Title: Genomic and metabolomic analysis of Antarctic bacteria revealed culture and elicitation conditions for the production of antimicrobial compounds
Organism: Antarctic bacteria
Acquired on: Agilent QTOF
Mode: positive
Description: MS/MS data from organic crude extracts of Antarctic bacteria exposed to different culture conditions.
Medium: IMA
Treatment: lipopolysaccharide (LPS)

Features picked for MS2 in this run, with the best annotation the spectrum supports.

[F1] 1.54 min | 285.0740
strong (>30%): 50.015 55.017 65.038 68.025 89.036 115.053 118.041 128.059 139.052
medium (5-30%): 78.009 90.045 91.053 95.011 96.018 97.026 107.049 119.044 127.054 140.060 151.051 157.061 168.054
Ion C16H13O5+, likely [M+H]+ of C16H12O5; structure open. Confidence 0.98.
Fragment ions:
127.054: C10H7+
115.053: C9H7+
107.049: C7H7O+
91.053: C7H7+
65.038: C5H5+
55.017: C3H3O+
Structure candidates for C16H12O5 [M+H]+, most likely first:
Glycitein, COc1cc2c(=O)c(-c3ccc(O)cc3)coc2cc1O 27%
something else 73%

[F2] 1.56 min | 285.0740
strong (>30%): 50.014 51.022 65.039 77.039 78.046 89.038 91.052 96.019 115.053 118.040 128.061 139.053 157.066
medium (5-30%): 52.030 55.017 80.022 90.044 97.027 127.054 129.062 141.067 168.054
Ion C16H13O5+, likely [M+H]+ of C16H12O5; structure open. Confidence 0.97.
Fragment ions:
157.066: C11H9O+
139.053: C11H7+
127.054: C10H7+
115.053: C9H7+
97.027: C5H5O2+
91.052: C7H7+
89.038: C7H5+
77.039: C6H5+
65.039: C5H5+
55.017: C3H3O+
51.022: C4H3+
Structure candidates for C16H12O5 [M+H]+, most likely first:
Glycitein, COc1cc2c(=O)c(-c3ccc(O)cc3)coc2cc1O 27%
something else 73%

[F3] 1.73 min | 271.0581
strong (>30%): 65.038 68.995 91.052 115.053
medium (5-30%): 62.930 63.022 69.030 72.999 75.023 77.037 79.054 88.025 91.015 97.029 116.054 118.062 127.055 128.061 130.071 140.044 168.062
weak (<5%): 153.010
Composition C15H11O5+; not identified further. Confidence 1.00.
Fragment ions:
127.055: C10H7+
115.053: C9H7+
97.029: C5H5O2+
91.052: C7H7+
77.037: C6H5+
68.995: C3HO2+
65.038: C5H5+
63.022: C5H3+

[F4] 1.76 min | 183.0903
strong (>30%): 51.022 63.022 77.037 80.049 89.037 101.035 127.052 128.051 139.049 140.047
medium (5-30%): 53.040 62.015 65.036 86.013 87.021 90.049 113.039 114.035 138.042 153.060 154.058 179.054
Ion C12H11N2+, likely [M+H]+ of C12H10N2; structure open. Confidence 0.97.
Fragment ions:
127.052: C10H7+ (C2H4N2 lost)
113.039: C9H5+ (C3H6N2 lost)
89.037: C7H5+ (C5H6N2 lost)
80.049: C5H6N+
77.037: C6H5+
63.022: C5H3+
53.040: C4H5+
51.022: C4H3+
Structure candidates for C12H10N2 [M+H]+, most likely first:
5,10-dihydrophenazine, c1ccc2c(c1)Nc1ccccc1N2 7%
9H-carbazol-3-amine, Nc1ccc2[nH]c3ccccc3c2c1 5%
something else 88%

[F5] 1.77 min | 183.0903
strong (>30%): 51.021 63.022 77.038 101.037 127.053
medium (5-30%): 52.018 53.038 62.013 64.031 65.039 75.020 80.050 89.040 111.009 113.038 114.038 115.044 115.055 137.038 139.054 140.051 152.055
Ion C12H11N2+, likely [M+H]+ of C12H10N2; structure open. Confidence 0.95.
Fragment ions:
140.051: C10H6N+ (C2H5N lost)
139.054: C11H7+ (CH4N2 lost)
127.053: C10H7+ (C2H4N2 lost)
115.055: C9H7+ (C3H4N2 lost)
113.038: C9H5+ (C3H6N2 lost)
101.037: C8H5+ (C4H6N2 lost)
89.040: C7H5+ (C5H6N2 lost)
80.050: C5H6N+
77.038: C6H5+
65.039: C5H5+
63.022: C5H3+
53.038: C4H5+
52.018: C3H2N+
51.021: C4H3+

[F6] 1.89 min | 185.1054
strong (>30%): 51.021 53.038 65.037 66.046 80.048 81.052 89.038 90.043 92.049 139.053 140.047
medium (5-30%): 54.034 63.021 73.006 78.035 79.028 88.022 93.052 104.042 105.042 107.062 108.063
Ion C12H13N2+, likely [M+H]+ of C12H12N2; structure open. Confidence 0.96.
Fragment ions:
139.053: C11H7+ (CH6N2 lost)
92.049: C6H6N+ (C6H7N lost)
89.038: C7H5+ (C5H8N2 lost)
80.048: C5H6N+
79.028: C4H3N2+
78.035: C5H4N+
65.037: C5H5+
63.021: C5H3+
54.034: C3H4N+
53.038: C4H5+

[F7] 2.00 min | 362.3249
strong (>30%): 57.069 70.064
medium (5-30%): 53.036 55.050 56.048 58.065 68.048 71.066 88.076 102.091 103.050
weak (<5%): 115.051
Ion C20H44NO4+, likely [M+H]+ of C20H43NO4; structure open. Confidence 0.94.
Fragment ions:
102.091: C5H12NO+
88.076: C4H10NO+
70.064: C4H8N+
68.048: C4H6N+
58.065: C3H8N+
57.069: C4H9+
56.048: C3H6N+
Structure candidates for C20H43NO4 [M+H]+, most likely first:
CCCCCCCCCCCCN(CCOCCO)CCOCCO 22%
CCCCCCCCCCCCOCCOCCN(CCO)CCO (in silico) 5%
something else 73%

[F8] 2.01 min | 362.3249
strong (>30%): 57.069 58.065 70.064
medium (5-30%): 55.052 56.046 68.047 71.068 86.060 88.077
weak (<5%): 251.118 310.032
Ion C20H44NO4+, likely [M+H]+ of C20H43NO4; structure open. Confidence 0.94.
Fragment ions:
88.077: C4H10NO+
86.060: C4H8NO+
70.064: C4H8N+
58.065: C3H8N+
57.069: C4H9+
Structure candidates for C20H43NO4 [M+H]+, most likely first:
CCCCCCCCCCCCN(CCOCCO)CCOCCO 22%
CCCCCCCCCCCCOCCOCCN(CCO)CCO (in silico) 5%
something else 73%

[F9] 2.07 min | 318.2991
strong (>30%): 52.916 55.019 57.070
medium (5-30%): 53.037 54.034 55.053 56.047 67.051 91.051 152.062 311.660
Composition C18H40NO3+; not identified further. Confidence 0.93.
Fragment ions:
57.070: C4H9+
55.053: C4H7+
54.034: C3H4N+
53.037: C4H5+
Structure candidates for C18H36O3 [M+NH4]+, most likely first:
2-hydroxyoctadecanoate, CCCCCCCCCCCCCCCCC(O)C(=O)O 19%
something else 81%

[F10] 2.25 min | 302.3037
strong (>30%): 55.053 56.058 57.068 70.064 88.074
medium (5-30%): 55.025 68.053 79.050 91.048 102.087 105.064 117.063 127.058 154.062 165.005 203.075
Ion C18H40NO2+, likely [M+H]+ of C18H39NO2; structure open. Confidence 0.95.
Fragment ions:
88.074: C4H10NO+
70.064: C4H8N+
57.068: C4H9+
55.053: C4H7+
Structure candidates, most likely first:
2,2'-(Tetradecylimino)diethanol, CCCCCCCCCCCCCCN(CCO)CCO as [M+H]+ 26%
stearic acid, CCCCCCCCCCCCCCCCCC(=O)O as [M+NH4]+ 5%
something else 69%

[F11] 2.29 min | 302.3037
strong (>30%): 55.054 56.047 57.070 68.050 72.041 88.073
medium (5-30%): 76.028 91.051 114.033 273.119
Composition C18H40NO2+; not identified further. Confidence 0.97.
Fragment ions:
68.050: C4H6N+
57.070: C4H9+
55.054: C4H7+
Structure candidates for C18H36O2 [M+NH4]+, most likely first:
stearic acid, CCCCCCCCCCCCCCCCCC(=O)O 30%
something else 70%

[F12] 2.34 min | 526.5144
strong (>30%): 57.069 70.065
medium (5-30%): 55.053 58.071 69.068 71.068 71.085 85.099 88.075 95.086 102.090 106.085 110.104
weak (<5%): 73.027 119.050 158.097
Composition C33H68NO3+; not identified further. Confidence 0.96.
Fragment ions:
95.086: C7H11+
85.099: C6H13+
73.027: C3H5O2+
71.085: C5H11+
69.068: C5H9+
57.069: C4H9+
55.053: C4H7+

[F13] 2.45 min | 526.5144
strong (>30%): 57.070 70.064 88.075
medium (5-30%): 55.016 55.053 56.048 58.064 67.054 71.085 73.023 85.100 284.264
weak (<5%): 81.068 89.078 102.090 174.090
Composition C33H68NO3+; not identified further. Confidence 0.96.
Fragment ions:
85.100: C6H13+
81.068: C6H9+
71.085: C5H11+
67.054: C5H7+
57.070: C4H9+
55.053: C4H7+
55.016: C3H3O+

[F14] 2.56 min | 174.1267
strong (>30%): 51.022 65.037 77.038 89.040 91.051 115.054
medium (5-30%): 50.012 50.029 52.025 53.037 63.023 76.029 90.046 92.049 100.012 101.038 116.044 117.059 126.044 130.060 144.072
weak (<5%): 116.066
Composition C12H16N+; not identified further. Confidence 1.00.
Fragment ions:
115.054: C9H7+ (C3H9N lost)
101.038: C8H5+ (C4H11N lost)
92.049: C6H6N+ (C6H10 lost)
77.038: C6H5+ (C6H11N lost)
65.037: C5H5+
63.023: C5H3+
53.037: C4H5+
51.022: C4H3+
